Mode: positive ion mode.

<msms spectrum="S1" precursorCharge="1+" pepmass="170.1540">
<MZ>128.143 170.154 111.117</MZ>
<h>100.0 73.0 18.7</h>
<assignment>"C8H18N+ (C2H2O lost)" "precursor" "C8H15+ (C2H5NO lost)"</assignment>
</msms>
Likely formula C10H19NO ([M+H]+, ion C10H20NO+). RT = 460 s

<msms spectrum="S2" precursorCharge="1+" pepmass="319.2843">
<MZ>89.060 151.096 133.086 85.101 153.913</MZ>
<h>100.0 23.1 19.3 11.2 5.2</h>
<assignment>"" "C6H15O4+" "" "C6H13+" ""</assignment>
</msms>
Ion formula C18H39O4+; adduct and structure open. Likely class: Organooxygen compounds. RT = 330 s

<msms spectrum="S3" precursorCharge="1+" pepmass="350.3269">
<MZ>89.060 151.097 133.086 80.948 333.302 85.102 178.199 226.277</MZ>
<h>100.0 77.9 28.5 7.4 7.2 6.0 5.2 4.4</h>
<assignment>"" "C6H15O4+" "" "" "" "C6H13+" "" ""</assignment>
</msms>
Likely formula C19H40O4 ([M+NH4]+, ion C19H44NO4+). Likely class: Organooxygen compounds. RT = 338 s.
Possible structures for C19H40O4 [M+NH4]+ (probability): 2-[2-(2-tridecoxyethoxy)ethoxy]ethanol, CCCCCCCCCCCCCOCCOCCOCCO, p=0.50; 2-[2-(2-tridecan-2-yloxyethoxy)ethoxy]ethanol, CCCCCCCCCCCC(C)OCCOCCOCCO, p=0.09; none of these, p=0.41

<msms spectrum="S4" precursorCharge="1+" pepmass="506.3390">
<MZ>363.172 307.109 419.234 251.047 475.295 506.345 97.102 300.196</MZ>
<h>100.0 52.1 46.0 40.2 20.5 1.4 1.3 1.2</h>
<assignment>"C20H28O4P+" "C16H20O4P+" "C24H36O4P+ (C5H13N lost)" "C12H12O4P+" "C28H44O4P+ (CH5N lost)" "precursor" "" ""</assignment>
</msms>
Formula C29H48NO4P ([M+H]+), rings plus double bonds: 7. No structure assigned. RT = 337 s

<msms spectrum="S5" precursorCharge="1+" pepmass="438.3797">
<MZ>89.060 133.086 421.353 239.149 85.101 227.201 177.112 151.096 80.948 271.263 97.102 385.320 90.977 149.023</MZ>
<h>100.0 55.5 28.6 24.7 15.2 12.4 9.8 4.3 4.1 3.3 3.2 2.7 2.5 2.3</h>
<assignment>"" "" "C23H49O6+ (NH3 lost)" "C10H23O6+" "C6H13+" "C14H27O2+" "" "C6H15O4+" "" "" "" "" "" ""</assignment>
</msms>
Likely formula C23H48O6 ([M+NH4]+, ion C23H52NO6+). Likely class: Organooxygen compounds. RT = 336 s.
Possible structures for C23H48O6 [M+NH4]+ (probability): 2-[2-[2-[2-(2-tridecoxyethoxy)ethoxy]ethoxy]ethoxy]ethanol, CCCCCCCCCCCCCOCCOCCOCCOCCOCCO, p=0.30; none of these, p=0.70

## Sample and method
Organisms in the study include: Pseudomonas, Bacillus
Instrument: Q Exactive
Study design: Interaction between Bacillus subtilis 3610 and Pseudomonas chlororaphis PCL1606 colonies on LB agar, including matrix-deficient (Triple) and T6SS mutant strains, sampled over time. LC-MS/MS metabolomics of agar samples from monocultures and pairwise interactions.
Medium: LB agar
Time: 96 h
Project: Pseud Bac timecourse 2
MassIVE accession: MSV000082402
